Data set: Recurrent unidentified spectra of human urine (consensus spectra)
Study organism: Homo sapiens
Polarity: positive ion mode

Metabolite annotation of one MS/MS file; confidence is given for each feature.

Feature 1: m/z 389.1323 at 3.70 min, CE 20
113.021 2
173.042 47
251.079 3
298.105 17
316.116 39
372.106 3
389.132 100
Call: Ion C17H22N2NaO7+, likely [M+Na]+ of C17H22N2O7; structure open.
Peak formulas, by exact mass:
m/z 113.021 C3H6NaO3+
m/z 173.042 C5H10NaO5+
m/z 251.079 C13H12N2NaO2+
m/z 298.105 C15H17NNaO4+ (loss of C2H5NO3)
m/z 316.116 C15H19NNaO5+ (loss of C2H3NO2)
m/z 372.106 C17H19NNaO7+ (loss of NH3)
m/z 389.132 precursor
Candidates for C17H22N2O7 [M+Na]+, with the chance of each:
O=C(O)C1Cc2c([nH]c3ccccc23)C(C(O)C(O)C(O)C(O)CO)N1: 49%
Tryptophan 2-C-mannoside, NC(Cc1c(C2OC(CO)C(O)C(O)C2O)[nH]c2ccccc12)C(=O)O: 15%
CCC(O)C(O)(O)C(O)(O)C1NC(C(=O)O)Cc2c1[nH]c1ccccc21: 4%
other: 32%

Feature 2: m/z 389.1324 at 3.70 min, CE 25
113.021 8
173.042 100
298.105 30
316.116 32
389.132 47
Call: Ion C17H22N2NaO7+, likely [M+Na]+ of C17H22N2O7; structure open.
Peak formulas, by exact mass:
m/z 113.021 C3H6NaO3+
m/z 173.042 C5H10NaO5+
m/z 298.105 C15H17NNaO4+ (loss of C2H5NO3)
m/z 316.116 C15H19NNaO5+ (loss of C2H3NO2)
m/z 389.132 precursor
Candidates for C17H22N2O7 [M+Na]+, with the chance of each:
O=C(O)C1Cc2c([nH]c3ccccc23)C(C(O)C(O)C(O)C(O)CO)N1: 49%
Tryptophan 2-C-mannoside, NC(Cc1c(C2OC(CO)C(O)C(O)C2O)[nH]c2ccccc12)C(=O)O: 15%
CCC(O)C(O)(O)C(O)(O)C1NC(C(=O)O)Cc2c1[nH]c1ccccc21: 4%
other: 32%

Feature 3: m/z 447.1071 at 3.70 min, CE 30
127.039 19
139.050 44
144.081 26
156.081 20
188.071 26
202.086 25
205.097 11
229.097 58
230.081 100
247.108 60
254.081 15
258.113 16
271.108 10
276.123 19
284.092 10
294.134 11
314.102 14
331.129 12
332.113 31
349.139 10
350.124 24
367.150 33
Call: Ion C17H23N2O10S+, likely [M+H]+ of C17H22N2O10S; structure open.
Peak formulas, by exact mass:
m/z 127.039 C6H7O3+
m/z 139.050 C6H7N2O2+
m/z 144.081 C10H10N+
m/z 156.081 C11H10N+
m/z 188.071 C11H10NO2+
m/z 202.086 C12H12NO2+
m/z 205.097 C11H13N2O2+
m/z 229.097 C13H13N2O2+
m/z 230.081 C13H12NO3+
m/z 247.108 C13H15N2O3+
m/z 254.081 C15H12NO3+
m/z 258.113 C15H16NO3+
m/z 271.108 C15H15N2O3+
m/z 276.123 C15H18NO4+
m/z 284.092 C16H14NO4+
m/z 294.134 C15H20NO5+
m/z 349.139 C17H21N2O6+ (loss of H2O4S)
m/z 350.124 C17H20NO7+ (loss of H3NO3S)
m/z 367.150 C17H23N2O7+ (loss of SO3)

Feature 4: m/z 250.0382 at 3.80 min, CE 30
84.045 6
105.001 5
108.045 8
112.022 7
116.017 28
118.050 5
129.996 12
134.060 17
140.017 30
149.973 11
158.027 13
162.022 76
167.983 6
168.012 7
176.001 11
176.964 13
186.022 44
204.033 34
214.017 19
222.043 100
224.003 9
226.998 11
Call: Best ion formula, uncertain: C8H12NO6S+.
Peak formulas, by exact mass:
m/z 84.045 C4H6NO+
m/z 105.001 C3H5O2S+
m/z 108.045 C6H6NO+
m/z 112.022 C5H6NS+
m/z 116.017 C4H6NOS+
m/z 118.050 C4H8NO3+
m/z 129.996 C4H4NO2S+
m/z 134.060 C8H8NO+
m/z 140.017 C6H6NOS+
m/z 158.027 C6H8NO2S+ (loss of C2H4O4)
m/z 162.022 C5H8NO3S+ (loss of C3H4O3)
m/z 168.012 C7H6NO2S+ (loss of CH6O4)
m/z 176.001 C5H6NO4S+ (loss of C3H6O2)
m/z 186.022 C7H8NO3S+ (loss of CH2O2 + H2O)
m/z 204.033 C7H10NO4S+ (loss of CH2O2)
m/z 214.017 C8H8NO4S+ (loss of 2 H2O)
m/z 222.043 C7H12NO5S+ (loss of CO)

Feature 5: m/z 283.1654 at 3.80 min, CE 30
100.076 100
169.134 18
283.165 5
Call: Composition C14H23N2O4+; not identified further.
Peak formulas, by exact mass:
m/z 100.076 C5H10NO+
m/z 169.134 C9H17N2O+
m/z 283.165 precursor

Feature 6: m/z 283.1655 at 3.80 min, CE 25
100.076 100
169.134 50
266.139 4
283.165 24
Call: Composition C14H23N2O4+; not identified further.
Peak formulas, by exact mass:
m/z 100.076 C5H10NO+
m/z 169.134 C9H17N2O+
m/z 266.139 C14H20NO4+ (loss of NH3)
m/z 283.165 precursor

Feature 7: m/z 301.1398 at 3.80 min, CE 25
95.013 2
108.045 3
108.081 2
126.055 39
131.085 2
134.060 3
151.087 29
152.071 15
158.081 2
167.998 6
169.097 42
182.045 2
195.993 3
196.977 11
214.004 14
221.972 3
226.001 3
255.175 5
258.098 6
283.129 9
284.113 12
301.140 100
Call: Ion C13H21N2O6+, likely [M+H]+ of C13H20N2O6; structure open.
Peak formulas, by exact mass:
m/z 95.013 C5H3O2+
m/z 108.045 C6H6NO+
m/z 108.081 C7H10N+
m/z 126.055 C6H8NO2+
m/z 131.085 C10H11+
m/z 134.060 C8H8NO+
m/z 151.087 C8H11N2O+
m/z 152.071 C8H10NO2+
m/z 158.081 C7H12NO3+
m/z 169.097 C8H13N2O2+
m/z 182.045 C8H8NO4+
m/z 258.098 C11H16NO6+ (loss of C2H5N)
m/z 283.129 C13H19N2O5+ (loss of H2O)
m/z 284.113 C13H18NO6+ (loss of NH3)
m/z 301.140 precursor

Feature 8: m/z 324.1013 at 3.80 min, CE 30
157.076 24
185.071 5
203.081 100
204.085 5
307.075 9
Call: Ion C14H18N3O4S+, likely [M+H]+ of C14H17N3O4S; structure open. Class: Carboxylic acids and derivatives.
Peak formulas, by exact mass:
m/z 157.076 C10H9N2+
m/z 185.071 C11H9N2O+
m/z 203.081 C11H11N2O2+
m/z 307.075 C14H15N2O4S+ (loss of NH3)
Candidates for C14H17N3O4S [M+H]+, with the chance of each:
NC(CSc1[nH]c2ccccc2c1CC(N)C(=O)O)C(=O)O: 36%
other: 64%

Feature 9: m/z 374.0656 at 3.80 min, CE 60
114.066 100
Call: Formula only (level 4): C13H15N3O8S, [M+H]+.
Peak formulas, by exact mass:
m/z 114.066 C4H8N3O+

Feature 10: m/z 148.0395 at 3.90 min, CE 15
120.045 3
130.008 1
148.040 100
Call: Ion C8H6NO2+, likely [M+H]+ of C8H5NO2; structure open.
Peak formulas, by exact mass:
m/z 120.045 C7H6NO+ (loss of CO)
m/z 148.040 precursor
Candidates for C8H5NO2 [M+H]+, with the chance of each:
Indole-5,6-quinone, O=C1C=c2cc[nH]c2=CC1=O: 6%
Isatin, O=C1C(O)=Nc2ccccc21: 5%
other: 89%

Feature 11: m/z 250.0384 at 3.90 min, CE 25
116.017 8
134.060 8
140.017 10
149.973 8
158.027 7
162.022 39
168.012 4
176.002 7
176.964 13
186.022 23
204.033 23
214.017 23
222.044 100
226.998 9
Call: Best ion formula, uncertain: C8H12NO6S+.
Peak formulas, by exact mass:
m/z 116.017 C4H6NOS+
m/z 134.060 C8H8NO+
m/z 140.017 C6H6NOS+
m/z 158.027 C6H8NO2S+ (loss of C2H4O4)
m/z 162.022 C5H8NO3S+ (loss of C3H4O3)
m/z 168.012 C7H6NO2S+ (loss of CH6O4)
m/z 176.002 C5H6NO4S+ (loss of C3H6O2)
m/z 186.022 C7H8NO3S+ (loss of CH2O2 + H2O)
m/z 204.033 C7H10NO4S+ (loss of CH2O2)
m/z 214.017 C8H8NO4S+ (loss of 2 H2O)
m/z 222.044 C7H12NO5S+ (loss of CO)

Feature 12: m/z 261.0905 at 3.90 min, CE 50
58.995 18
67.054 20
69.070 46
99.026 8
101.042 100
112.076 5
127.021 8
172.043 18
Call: Ion C10H17N2O4S+, likely [M+H]+ of C10H16N2O4S; structure open. Class: Carboxylic acids and derivatives.
Peak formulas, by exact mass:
m/z 58.995 C2H3S+
m/z 67.054 C5H7+
m/z 69.070 C5H9+
m/z 99.026 C5H7S+
m/z 101.042 C5H9S+
m/z 112.076 C6H10NO+
m/z 127.021 C6H7OS+
m/z 172.043 C7H10NO2S+ (loss of C3H7NO2)

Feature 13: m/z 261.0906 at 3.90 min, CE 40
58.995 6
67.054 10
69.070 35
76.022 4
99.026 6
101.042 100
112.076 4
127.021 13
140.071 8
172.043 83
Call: Ion C10H17N2O4S+, likely [M+H]+ of C10H16N2O4S; structure open. Class: Carboxylic acids and derivatives.
Peak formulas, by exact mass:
m/z 58.995 C2H3S+
m/z 67.054 C5H7+
m/z 69.070 C5H9+
m/z 76.022 C2H6NS+
m/z 99.026 C5H7S+
m/z 101.042 C5H9S+
m/z 112.076 C6H10NO+
m/z 127.021 C6H7OS+
m/z 140.071 C7H10NO2+
m/z 172.043 C7H10NO2S+ (loss of C3H7NO2)

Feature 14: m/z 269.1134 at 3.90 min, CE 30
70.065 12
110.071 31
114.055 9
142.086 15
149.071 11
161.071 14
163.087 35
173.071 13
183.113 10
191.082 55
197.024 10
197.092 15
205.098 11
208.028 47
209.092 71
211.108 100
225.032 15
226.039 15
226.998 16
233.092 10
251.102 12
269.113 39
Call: Composition C12H17N2O5+; not identified further.
Peak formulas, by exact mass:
m/z 70.065 C4H8N+
m/z 114.055 C5H8NO2+
m/z 142.086 C7H12NO2+
m/z 149.071 C8H9N2O+
m/z 161.071 C9H9N2O+
m/z 163.087 C9H11N2O+
m/z 173.071 C10H9N2O+ (loss of C2H8O4)
m/z 183.113 C9H15N2O2+ (loss of C3H2O3)
m/z 191.082 C10H11N2O2+ (loss of C2H6O3)
m/z 197.092 C9H13N2O3+ (loss of C3H4O2)
m/z 205.098 C11H13N2O2+ (loss of CH2O2 + H2O)
m/z 209.092 C10H13N2O3+ (loss of C2H4O2)
m/z 211.108 C10H15N2O3+ (loss of C2H2O2)
m/z 233.092 C12H13N2O3+ (loss of 2 H2O)
m/z 269.113 precursor

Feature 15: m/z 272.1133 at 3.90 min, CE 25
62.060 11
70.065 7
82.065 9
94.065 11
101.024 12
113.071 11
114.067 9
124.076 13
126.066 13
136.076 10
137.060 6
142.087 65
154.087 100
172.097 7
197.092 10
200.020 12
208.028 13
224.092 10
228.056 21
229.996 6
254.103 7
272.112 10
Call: Best ion formula, uncertain: C12H18NO6+.
Peak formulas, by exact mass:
m/z 62.060 C2H8NO+
m/z 70.065 C4H8N+
m/z 82.065 C5H8N+
m/z 94.065 C6H8N+
m/z 101.024 C4H5O3+
m/z 124.076 C7H10NO+
m/z 136.076 C8H10NO+
m/z 137.060 C8H9O2+
m/z 142.087 C7H12NO2+
m/z 154.087 C8H12NO2+
m/z 172.097 C8H14NO3+
m/z 200.020 C7H6NO6+ (loss of C5H12)
m/z 224.092 C11H14NO4+ (loss of CH4O2)
m/z 254.103 C12H16NO5+ (loss of H2O)
m/z 272.112 precursor

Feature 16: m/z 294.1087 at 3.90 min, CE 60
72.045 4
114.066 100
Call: Best ion formula, uncertain: C13H16N3O5+.
Peak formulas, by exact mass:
m/z 72.045 C3H6NO+
m/z 114.066 C4H8N3O+

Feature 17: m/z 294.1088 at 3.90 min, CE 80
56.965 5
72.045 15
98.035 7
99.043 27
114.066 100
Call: Best ion formula, uncertain: C13H16N3O5+.
Peak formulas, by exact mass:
m/z 72.045 C3H6NO+
m/z 98.035 C3H4N3O+
m/z 114.066 C4H8N3O+

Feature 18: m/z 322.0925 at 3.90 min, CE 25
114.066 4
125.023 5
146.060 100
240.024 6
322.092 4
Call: Composition C15H16NO7+; not identified further. Class: Organooxygen compounds.
Peak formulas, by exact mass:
m/z 125.023 C6H5O3+
m/z 146.060 C9H8NO+
m/z 322.092 precursor

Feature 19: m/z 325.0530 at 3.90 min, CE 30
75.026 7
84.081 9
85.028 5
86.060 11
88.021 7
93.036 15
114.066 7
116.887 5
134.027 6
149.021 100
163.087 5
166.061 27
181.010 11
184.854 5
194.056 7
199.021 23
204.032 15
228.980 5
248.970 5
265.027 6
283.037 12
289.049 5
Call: Ion C12H14NaO9+, likely [M+Na]+ of C12H14O9; structure open. Class: Organooxygen compounds.
Peak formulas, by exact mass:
m/z 85.028 C4H5O2+
m/z 149.021 C6H6NaO3+
m/z 181.010 C6H6NaO5+
m/z 199.021 C6H8NaO6+

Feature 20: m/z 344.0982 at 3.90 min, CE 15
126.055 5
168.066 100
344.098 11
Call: Ion C14H18NO9+, likely [M+H]+ of C14H17NO9; structure open. Class: Organooxygen compounds.
Peak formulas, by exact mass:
m/z 126.055 C6H8NO2+
m/z 168.066 C8H10NO3+
m/z 344.098 precursor

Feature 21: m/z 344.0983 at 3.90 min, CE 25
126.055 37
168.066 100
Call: Ion C14H18NO9+, likely [M+H]+ of C14H17NO9; structure open. Class: Organooxygen compounds.
Peak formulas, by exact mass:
m/z 126.055 C6H8NO2+
m/z 168.066 C8H10NO3+

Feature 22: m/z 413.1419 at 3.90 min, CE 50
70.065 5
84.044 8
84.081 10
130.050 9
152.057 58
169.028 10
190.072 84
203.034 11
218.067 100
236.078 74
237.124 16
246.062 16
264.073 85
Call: Composition C15H21N6O8+; not identified further. Class: Purine nucleosides.
Peak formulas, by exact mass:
m/z 70.065 C4H8N+
m/z 84.044 C4H6NO+
m/z 84.081 C5H10N+
m/z 130.050 C5H8NO3+
m/z 152.057 C5H6N5O+
m/z 203.034 C11H7O4+
m/z 218.067 C9H8N5O2+
m/z 236.078 C9H10N5O3+
m/z 237.124 C12H17N2O3+

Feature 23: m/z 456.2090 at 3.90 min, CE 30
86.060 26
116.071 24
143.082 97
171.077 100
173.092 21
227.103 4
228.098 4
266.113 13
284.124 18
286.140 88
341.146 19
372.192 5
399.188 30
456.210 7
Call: Ion C19H30N5O8+, likely [M+H]+ of C19H29N5O8; structure open.
Peak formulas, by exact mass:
m/z 86.060 C4H8NO+
m/z 116.071 C5H10NO2+
m/z 143.082 C6H11N2O2+
m/z 171.077 C7H11N2O3+
m/z 173.092 C7H13N2O3+
m/z 227.103 C10H15N2O4+
m/z 228.098 C9H14N3O4+
m/z 266.113 C12H16N3O4+
m/z 284.124 C12H18N3O5+
m/z 286.140 C12H20N3O5+
m/z 341.146 C14H21N4O6+
m/z 399.188 C17H27N4O7+ (loss of C2H3NO)
m/z 456.210 precursor
Candidates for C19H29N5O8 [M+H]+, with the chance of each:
NCC(=O)N1CC(O)CC1C(=O)N1CC(O)CC1C(=O)NCC(=O)N1CCCC1C(=O)O (in silico): 22%
other: 78%

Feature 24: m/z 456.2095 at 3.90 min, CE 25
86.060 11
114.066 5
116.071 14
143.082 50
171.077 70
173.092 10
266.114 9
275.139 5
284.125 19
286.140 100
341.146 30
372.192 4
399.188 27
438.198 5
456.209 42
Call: Ion C19H30N5O8+, likely [M+H]+ of C19H29N5O8; structure open.
Peak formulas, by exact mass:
m/z 86.060 C4H8NO+
m/z 114.066 C4H8N3O+
m/z 116.071 C5H10NO2+
m/z 143.082 C6H11N2O2+
m/z 171.077 C7H11N2O3+
m/z 173.092 C7H13N2O3+
m/z 266.114 C12H16N3O4+
m/z 275.139 C15H19N2O3+
m/z 284.125 C12H18N3O5+
m/z 286.140 C12H20N3O5+
m/z 341.146 C14H21N4O6+
m/z 399.188 C17H27N4O7+ (loss of C2H3NO)
m/z 438.198 C19H28N5O7+ (loss of H2O)
m/z 456.209 precursor
Candidates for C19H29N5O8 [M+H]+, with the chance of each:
NCC(=O)N1CC(O)CC1C(=O)N1CC(O)CC1C(=O)NCC(=O)N1CCCC1C(=O)O (in silico): 22%
other: 78%

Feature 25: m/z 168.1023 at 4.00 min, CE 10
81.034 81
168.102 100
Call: Composition C9H14NO2+; not identified further.
Peak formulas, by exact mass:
m/z 81.034 C5H5O+ (loss of C4H9NO)
m/z 168.102 precursor
